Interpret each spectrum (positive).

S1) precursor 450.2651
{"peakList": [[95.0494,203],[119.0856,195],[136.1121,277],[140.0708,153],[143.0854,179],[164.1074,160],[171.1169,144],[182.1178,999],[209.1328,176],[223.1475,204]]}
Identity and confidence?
The ion is C28H36NO4+. Eluted at 3.5 min.
Assigned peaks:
95.0494 C6H7O+
119.0856 C9H11+
136.1121 C9H14N+
140.0708 C7H10NO2+
143.0854 C11H11+
164.1074 C10H14NO+
171.1169 C13H15+
182.1178 C10H16NO2+
209.1328 C16H17+
223.1475 C17H19+

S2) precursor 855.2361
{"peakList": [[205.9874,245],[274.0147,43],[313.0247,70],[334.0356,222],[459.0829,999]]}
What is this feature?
No confident match or formula. Eluted at 3.4 min.

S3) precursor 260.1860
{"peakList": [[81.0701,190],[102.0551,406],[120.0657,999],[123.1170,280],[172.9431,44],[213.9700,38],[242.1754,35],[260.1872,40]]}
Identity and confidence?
The ion is C13H26NO4+. Eluted at 3.7 min.
Assigned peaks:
81.0701 C6H9+
102.0551 C4H8NO2+
120.0657 C4H10NO3+
123.1170 C9H15+
260.1872 C13H26NO4+ precursor

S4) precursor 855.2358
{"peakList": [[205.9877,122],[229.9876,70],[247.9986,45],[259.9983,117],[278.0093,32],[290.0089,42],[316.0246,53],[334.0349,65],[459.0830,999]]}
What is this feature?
Not annotated. Eluted at 3.1 min.

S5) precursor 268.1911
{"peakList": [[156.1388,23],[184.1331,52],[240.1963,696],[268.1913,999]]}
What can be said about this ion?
The ion is C15H26NO3+. Eluted at 3.7 min.
Assigned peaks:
184.1331 C10H18NO2+
240.1963 C14H26NO2+
268.1913 C15H26NO3+ precursor

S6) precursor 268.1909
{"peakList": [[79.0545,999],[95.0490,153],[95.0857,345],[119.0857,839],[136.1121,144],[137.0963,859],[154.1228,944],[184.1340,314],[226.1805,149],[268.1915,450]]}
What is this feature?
The ion is C15H26NO3+. Eluted at 3.3 min.
Assigned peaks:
79.0545 C6H7+
95.0490 C6H7O+
95.0857 C7H11+
119.0857 C9H11+
136.1121 C9H14N+
137.0963 C9H13O+
154.1228 C9H16NO+
184.1340 C10H18NO2+
226.1805 C13H24NO2+
268.1915 C15H26NO3+ precursor

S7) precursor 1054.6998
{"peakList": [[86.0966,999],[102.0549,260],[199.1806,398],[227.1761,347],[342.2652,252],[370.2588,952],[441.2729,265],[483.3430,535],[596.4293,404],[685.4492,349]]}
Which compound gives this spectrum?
The ion is C53H96N7O14+. Likely class: Carboxylic acids and derivatives. Eluted at 5.5 min.
Assigned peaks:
86.0966 C5H12N+
102.0549 C4H8NO2+
199.1806 C11H23N2O+
227.1761 C12H23N2O2+

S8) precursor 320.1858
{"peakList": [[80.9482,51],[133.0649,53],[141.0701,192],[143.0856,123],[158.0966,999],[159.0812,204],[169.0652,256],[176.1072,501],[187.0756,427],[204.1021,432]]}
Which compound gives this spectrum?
The ion is C18H26NO4+. Eluted at 3.5 min.
Assigned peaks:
133.0649 C9H9O+
141.0701 C11H9+
143.0856 C11H11+
158.0966 C11H12N+
159.0812 C11H11O+
169.0652 C12H9O+
176.1072 C11H14NO+
187.0756 C12H11O2+
204.1021 C12H14NO2+

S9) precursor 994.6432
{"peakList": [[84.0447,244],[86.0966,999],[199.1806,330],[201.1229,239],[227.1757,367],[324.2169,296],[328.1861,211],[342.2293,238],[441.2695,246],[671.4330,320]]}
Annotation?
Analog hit: Surfactin A | CC(C)CCCCCCCC1CC(=O)NC(CCC(=O)O)C(=O)NC(CC(C)C)C(=O)NC(CC(C)C)C(=O)NC(C(C)C)C(=O)NC(CC(=O)O)C(=O)NC(CC(C)C)C(=O)NC(CC(C)C)C(=O)O1 | [M+H]+ | delta -14.0157 | -CH2. (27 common, 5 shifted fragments) So [M+H]+ of C50H87N7O13. Probably one CH2 fewer (demethylated form or lower homolog); the site is not known. Treat the relationship as a lead only. Eluted at 5.6 min.
Assigned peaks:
84.0447 C4H6NO+
86.0966 C5H12N+
199.1806 C11H23N2O+
201.1229 C9H17N2O3+
227.1757 C12H23N2O2+
328.1861 C15H26N3O5+

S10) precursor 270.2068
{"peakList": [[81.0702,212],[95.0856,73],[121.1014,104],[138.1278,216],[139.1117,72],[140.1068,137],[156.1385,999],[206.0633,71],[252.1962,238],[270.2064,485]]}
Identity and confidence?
Ion C15H28NO3+, likely [M+H]+ of C15H27NO3; structure open. Eluted at 3.5 min.
Assigned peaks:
81.0702 C6H9+
95.0856 C7H11+
121.1014 C9H13+
138.1278 C9H16N+
139.1117 C9H15O+
140.1068 C8H14NO+
156.1385 C9H18NO+
252.1962 C15H26NO2+
270.2064 C15H28NO3+ precursor

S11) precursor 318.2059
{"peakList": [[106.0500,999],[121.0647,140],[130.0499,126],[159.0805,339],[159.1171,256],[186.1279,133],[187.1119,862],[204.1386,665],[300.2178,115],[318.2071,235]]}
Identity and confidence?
Best ion formula, uncertain: C19H28NO3+. Eluted at 3.4 min.
Assigned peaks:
106.0500 C3H8NO3+
121.0647 C8H9O+
130.0499 C5H8NO3+
159.0805 C11H11O+
159.1171 C12H15+
186.1279 C13H16N+
187.1119 C13H15O+
204.1386 C13H18NO+
318.2071 C19H28NO3+ precursor

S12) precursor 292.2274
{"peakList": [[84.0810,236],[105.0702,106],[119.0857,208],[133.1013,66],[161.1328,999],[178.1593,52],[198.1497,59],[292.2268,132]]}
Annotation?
The ion is C18H30NO2+. Eluted at 3.4 min.
Assigned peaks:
84.0810 C5H10N+
105.0702 C8H9+
119.0857 C9H11+
133.1013 C10H13+
161.1328 C12H17+
178.1593 C12H20N+
198.1497 C11H20NO2+
292.2268 C18H30NO2+ precursor

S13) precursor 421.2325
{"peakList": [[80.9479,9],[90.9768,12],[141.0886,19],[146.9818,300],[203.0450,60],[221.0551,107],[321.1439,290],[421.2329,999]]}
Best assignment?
Ion C18H39NaO7P+, likely [M+Na]+ of C18H39O7P; structure open. Eluted at 5.3 min.
Assigned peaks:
141.0886 C6H14NaO2+
146.9818 C2H5NaO4P+
203.0450 C6H13NaO4P+
221.0551 C6H15NaO5P+
321.1439 C12H27NaO6P+
421.2329 C18H39NaO7P+ precursor
Chance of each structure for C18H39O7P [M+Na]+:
Tri(butoxyethyl)phosphate, CCCCOCCOP(=O)(OCCOCCCC)OCCOCCCC: 17%
something else: 83%

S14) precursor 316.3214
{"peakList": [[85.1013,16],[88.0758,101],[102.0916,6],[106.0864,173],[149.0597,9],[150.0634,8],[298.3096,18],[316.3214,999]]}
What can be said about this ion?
The ion is C19H42NO2+. Eluted at 5.1 min.
Assigned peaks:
85.1013 C6H13+
298.3096 C19H40NO+
316.3214 C19H42NO2+ precursor

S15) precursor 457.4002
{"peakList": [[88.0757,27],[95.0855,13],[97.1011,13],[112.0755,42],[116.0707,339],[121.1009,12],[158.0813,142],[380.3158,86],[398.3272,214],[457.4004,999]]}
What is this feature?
The ion is C26H53N2O4+. Eluted at 5.2 min.
Assigned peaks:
88.0757 C4H10NO+
112.0755 C6H10NO+
116.0707 C5H10NO2+
158.0813 C7H12NO3+
380.3158 C23H42NO3+
398.3272 C23H44NO4+
457.4004 C26H53N2O4+ precursor

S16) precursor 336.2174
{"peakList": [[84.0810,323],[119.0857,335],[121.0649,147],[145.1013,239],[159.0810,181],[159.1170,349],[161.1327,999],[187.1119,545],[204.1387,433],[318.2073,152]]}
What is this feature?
The ion is C19H30NO4+. Eluted at 3.4 min.
Assigned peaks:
84.0810 C5H10N+
119.0857 C9H11+
121.0649 C8H9O+
145.1013 C11H13+
159.0810 C11H11O+
159.1170 C12H15+
161.1327 C12H17+
187.1119 C13H15O+
204.1387 C13H18NO+
318.2073 C19H28NO3+

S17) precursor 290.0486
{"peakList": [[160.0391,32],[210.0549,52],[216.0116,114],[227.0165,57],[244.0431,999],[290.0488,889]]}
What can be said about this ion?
Ion C14H12NO4S+, likely [M+H]+ of C14H11NO4S; structure open. Eluted at 3.8 min.
Assigned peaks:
210.0549 C13H8NO2+
216.0116 C11H6NO2S+
227.0165 C13H7O2S+
244.0431 C13H10NO2S+
290.0488 C14H12NO4S+ precursor

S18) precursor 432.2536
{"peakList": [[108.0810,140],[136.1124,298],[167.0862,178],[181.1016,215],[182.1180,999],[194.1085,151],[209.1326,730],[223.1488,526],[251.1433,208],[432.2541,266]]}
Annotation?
The ion is C28H34NO3+. This ion alone may not settle the call. Eluted at 3.5 min.
Assigned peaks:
108.0810 C7H10N+
136.1124 C9H14N+
167.0862 C13H11+
181.1016 C14H13+
182.1180 C10H16NO2+
194.1085 C15H14+•
209.1326 C16H17+
223.1488 C17H19+
251.1433 C18H19O+
432.2541 C28H34NO3+ precursor

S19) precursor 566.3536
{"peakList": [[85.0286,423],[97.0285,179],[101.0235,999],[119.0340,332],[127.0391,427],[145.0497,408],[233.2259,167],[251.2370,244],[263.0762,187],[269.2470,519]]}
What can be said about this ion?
Ion C27H52NO11+, likely [M+NH4]+ of C27H48O11; structure open. Eluted at 4.6 min.
Assigned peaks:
85.0286 C4H5O2+
97.0285 C5H5O2+
101.0235 C4H5O3+
119.0340 C4H7O4+
127.0391 C6H7O3+
145.0497 C6H9O4+
233.2259 C17H29+
251.2370 C17H31O+
263.0762 C10H15O8+
269.2470 C17H33O2+

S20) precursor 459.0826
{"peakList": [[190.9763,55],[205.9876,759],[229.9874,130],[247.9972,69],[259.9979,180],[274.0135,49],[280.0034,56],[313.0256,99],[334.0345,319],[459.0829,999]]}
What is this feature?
Unknown. Eluted at 3.2 min.

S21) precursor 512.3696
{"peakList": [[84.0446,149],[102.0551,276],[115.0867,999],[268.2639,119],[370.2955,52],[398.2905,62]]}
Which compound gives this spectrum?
Ion C27H50N3O6+, likely [M+H]+ of C27H49N3O6; structure open. Eluted at 5.2 min.
Assigned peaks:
84.0446 C4H6NO+
102.0551 C4H8NO2+
115.0867 C5H11N2O+
268.2639 C17H34NO+
370.2955 C21H40NO4+
398.2905 C22H40NO5+
Chance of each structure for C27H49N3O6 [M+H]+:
CCCCCCCCCCCCCCC(O)CC(=O)NC(CCC(=O)O)C(=O)N1CCCC1C(N)=O (in silico): 6%
CCCCCCCCCCCCCCC(O)CC(=O)NC(CCC(=O)O)C(=O)NC1CCCNC1=O (in silico): 4%
something else: 90%

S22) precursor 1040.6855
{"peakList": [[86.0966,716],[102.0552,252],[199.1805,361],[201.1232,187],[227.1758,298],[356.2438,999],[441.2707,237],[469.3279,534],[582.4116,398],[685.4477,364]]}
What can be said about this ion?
The ion is C52H94N7O14+. Eluted at 5.4 min.
Assigned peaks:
86.0966 C5H12N+
102.0552 C4H8NO2+
199.1805 C11H23N2O+
201.1232 C9H17N2O3+
227.1758 C12H23N2O2+

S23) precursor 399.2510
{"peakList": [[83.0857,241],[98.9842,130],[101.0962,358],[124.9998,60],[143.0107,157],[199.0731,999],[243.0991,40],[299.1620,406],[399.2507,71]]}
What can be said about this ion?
Level 2: Tri(butoxyethyl)phosphate | C18H39O7P | [M+H]+ | C(CC)COCCOP(=O)(OCCOCCCC)OCCOCCCC. Eluted at 5.3 min.
Assigned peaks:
83.0857 C6H11+
98.9842 H4O4P+
101.0962 C6H13O+
124.9998 C2H6O4P+
143.0107 C2H8O5P+
199.0731 C6H16O5P+
243.0991 C8H20O6P+
299.1620 C12H28O6P+
399.2507 C18H40O7P+ precursor

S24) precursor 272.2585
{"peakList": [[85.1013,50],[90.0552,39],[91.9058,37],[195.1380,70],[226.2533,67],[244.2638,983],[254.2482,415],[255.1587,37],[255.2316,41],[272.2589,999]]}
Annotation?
Ion C16H34NO2+, likely [M+H]+ of C16H33NO2; structure open. Eluted at 5.4 min.
Assigned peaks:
85.1013 C6H13+
226.2533 C15H32N+
244.2638 C15H34NO+
254.2482 C16H32NO+
255.2316 C16H31O2+
272.2589 C16H34NO2+ precursor

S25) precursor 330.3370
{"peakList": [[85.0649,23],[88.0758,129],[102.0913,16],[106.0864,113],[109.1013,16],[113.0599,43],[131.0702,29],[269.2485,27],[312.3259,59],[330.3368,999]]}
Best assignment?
The ion is C20H44NO2+. Likely class: Fatty Acyls. Eluted at 5.3 min.
Assigned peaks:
85.0649 C5H9O+
109.1013 C8H13+
312.3259 C20H42NO+
330.3368 C20H44NO2+ precursor

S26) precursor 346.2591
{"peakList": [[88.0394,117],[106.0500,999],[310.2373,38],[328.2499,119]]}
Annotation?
Ion C18H36NO5+, likely [M+H]+ of C18H35NO5; structure open. Likely class: Carboxylic acids and derivatives. Eluted at 4.2 min.
Assigned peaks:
88.0394 C3H6NO2+
106.0500 C3H8NO3+
328.2499 C18H34NO4+

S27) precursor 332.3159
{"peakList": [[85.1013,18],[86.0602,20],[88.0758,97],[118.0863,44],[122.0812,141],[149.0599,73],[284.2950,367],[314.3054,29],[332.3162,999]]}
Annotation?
Best ion formula, uncertain: C19H42NO3+. Eluted at 5.1 min.
Assigned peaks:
85.1013 C6H13+
86.0602 C4H8NO+
88.0758 C4H10NO+
118.0863 C5H12NO2+
122.0812 C4H12NO3+
284.2950 C18H38NO+
314.3054 C19H40NO2+
332.3162 C19H42NO3+ precursor
Chance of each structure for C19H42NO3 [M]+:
CCCCCCCCCCCCCCC[N+](O)(CCO)CCO (in silico): 14%
something else: 86%

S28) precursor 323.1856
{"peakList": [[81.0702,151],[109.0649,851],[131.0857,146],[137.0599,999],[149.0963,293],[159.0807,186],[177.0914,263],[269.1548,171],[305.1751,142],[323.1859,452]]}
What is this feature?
The ion is C18H27O5+. Eluted at 3.5 min.
Assigned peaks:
81.0702 C6H9+
109.0649 C7H9O+
131.0857 C10H11+
137.0599 C8H9O2+
149.0963 C10H13O+
159.0807 C11H11O+
177.0914 C11H13O2+
269.1548 C18H21O2+
305.1751 C18H25O4+
323.1859 C18H27O5+ precursor

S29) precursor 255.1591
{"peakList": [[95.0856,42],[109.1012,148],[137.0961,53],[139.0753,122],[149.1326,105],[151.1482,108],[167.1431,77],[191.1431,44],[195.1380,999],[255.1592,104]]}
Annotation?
The ion is C14H23O4+. Eluted at 4.2 min.
Assigned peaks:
95.0856 C7H11+
109.1012 C8H13+
137.0961 C9H13O+
139.0753 C8H11O2+
149.1326 C11H17+
151.1482 C11H19+
167.1431 C11H19O+
191.1431 C13H19O+
195.1380 C12H19O2+
255.1592 C14H23O4+ precursor

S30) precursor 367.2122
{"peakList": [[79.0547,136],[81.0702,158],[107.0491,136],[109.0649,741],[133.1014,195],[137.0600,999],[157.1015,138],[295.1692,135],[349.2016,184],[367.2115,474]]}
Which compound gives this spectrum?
The ion is C20H31O6+. Eluted at 3.4 min.
Assigned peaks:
79.0547 C6H7+
81.0702 C6H9+
107.0491 C7H7O+
109.0649 C7H9O+
133.1014 C10H13+
137.0600 C8H9O2+
157.1015 C12H13+
295.1692 C20H23O2+
349.2016 C20H29O5+
367.2115 C20H31O6+ precursor

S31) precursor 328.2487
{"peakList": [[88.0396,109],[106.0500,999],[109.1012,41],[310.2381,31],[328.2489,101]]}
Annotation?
Ion C18H34NO4+, likely [M+H]+ of C18H33NO4; structure open. Likely class: Carboxylic acids and derivatives. Eluted at 4.0 min.
Assigned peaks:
88.0396 C3H6NO2+
106.0500 C3H8NO3+
109.1012 C8H13+
328.2489 C18H34NO4+ precursor

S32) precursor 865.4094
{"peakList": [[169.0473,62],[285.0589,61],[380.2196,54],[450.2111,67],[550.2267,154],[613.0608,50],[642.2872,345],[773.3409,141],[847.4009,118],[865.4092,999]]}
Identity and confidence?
Unknown. Eluted at 4.4 min.

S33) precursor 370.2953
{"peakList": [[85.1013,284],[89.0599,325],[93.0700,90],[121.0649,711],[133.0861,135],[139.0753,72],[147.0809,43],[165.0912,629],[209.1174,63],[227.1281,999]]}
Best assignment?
Ion C21H40NO4+, likely [M+NH4]+ of C21H36O4; structure open. Likely class: Phenol ethers. Eluted at 5.4 min.
Assigned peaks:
85.1013 C6H13+
93.0700 C7H9+
121.0649 C8H9O+
139.0753 C8H11O2+
147.0809 C10H11O+
165.0912 C10H13O2+
227.1281 C12H19O4+
Chance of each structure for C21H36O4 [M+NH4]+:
CCCCCCC(C)(C)c1ccc(OCCOCCOCCO)cc1: 29%
something else: 71%

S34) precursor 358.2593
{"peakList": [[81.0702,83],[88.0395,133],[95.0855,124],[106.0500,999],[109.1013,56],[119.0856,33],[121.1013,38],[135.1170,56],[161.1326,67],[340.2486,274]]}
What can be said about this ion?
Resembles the [M+H]+ spectrum of FA 17:1 amide of serine (m/z 356.2795); the precursor differs by +O -CH2. (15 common, 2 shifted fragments) Formula C19H35NO5, [M+H]+. Treat the relationship as a lead only. Eluted at 4.2 min.
Assigned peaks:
81.0702 C6H9+
88.0395 C3H6NO2+
95.0855 C7H11+
106.0500 C3H8NO3+
109.1013 C8H13+
121.1013 C9H13+
135.1170 C10H15+
340.2486 C19H34NO4+

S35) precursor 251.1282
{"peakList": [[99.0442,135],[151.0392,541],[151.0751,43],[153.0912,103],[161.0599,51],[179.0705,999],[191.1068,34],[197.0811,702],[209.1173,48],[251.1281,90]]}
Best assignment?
Ion C14H19O4+, likely [M+H]+ of C14H18O4; structure open. Eluted at 3.3 min.
Assigned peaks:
99.0442 C5H7O2+
151.0392 C8H7O3+
151.0751 C9H11O2+
153.0912 C9H13O2+
161.0599 C10H9O2+
179.0705 C10H11O3+
197.0811 C10H13O4+
209.1173 C12H17O3+
251.1281 C14H19O4+ precursor

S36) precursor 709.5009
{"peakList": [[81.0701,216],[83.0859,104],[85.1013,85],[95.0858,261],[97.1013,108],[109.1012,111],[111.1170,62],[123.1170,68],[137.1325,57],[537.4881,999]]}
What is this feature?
Ion C37H74O10P+, likely [M+H]+ of C37H73O10P; structure open. Eluted at 5.6 min.
Assigned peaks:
81.0701 C6H9+
83.0859 C6H11+
85.1013 C6H13+
95.0858 C7H11+
97.1013 C7H13+
109.1012 C8H13+
111.1170 C8H15+
123.1170 C9H15+
137.1325 C10H17+
537.4881 C34H65O4+

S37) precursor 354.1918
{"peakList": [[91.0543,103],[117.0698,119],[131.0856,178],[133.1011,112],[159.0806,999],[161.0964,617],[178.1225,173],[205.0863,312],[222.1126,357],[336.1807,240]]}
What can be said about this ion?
Ion C18H28NO6+, likely [M+H]+ of C18H27NO6; structure open. Eluted at 3.2 min.
Assigned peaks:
91.0543 C7H7+
117.0698 C9H9+
131.0856 C10H11+
133.1011 C10H13+
159.0806 C11H11O+
161.0964 C11H13O+
178.1225 C11H16NO+
205.0863 C12H13O3+
222.1126 C12H16NO3+
336.1807 C18H26NO5+

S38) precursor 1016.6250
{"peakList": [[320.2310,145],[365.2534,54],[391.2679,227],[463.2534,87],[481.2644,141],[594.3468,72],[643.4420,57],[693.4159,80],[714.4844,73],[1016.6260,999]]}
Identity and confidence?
Ion C50H87N7NaO13+, likely [M+Na]+ of C50H87N7O13; structure open. Eluted at 5.6 min.
Chance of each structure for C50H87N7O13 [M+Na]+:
CC(C)CCCCCCCC1CC(=O)NC(CCC(=O)O)C(=O)NC(CC(C)C)C(=O)NC(CC(C)C)C(=O)NC(C(C)C)C(=O)NC(CC(=O)O)C(=O)NC(CC(C)C)C(=O)NC(C(C)C)C(=O)O1: 43%
CCC(C)CCCCCCC1CC(=O)NC(CCC(=O)O)C(=O)NC(CC(C)C)C(=O)NC(CC(C)C)C(=O)NC(C(C)C)C(=O)NC(CC(=O)O)C(=O)NC(CC(C)C)C(=O)NC(C(C)C)C(=O)O1: 6%
something else: 51%

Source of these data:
Sample origin: Bacillus subtilis
Mass spectrometer: Q Exactive
Title: Bacillus-Fungus interaction IV
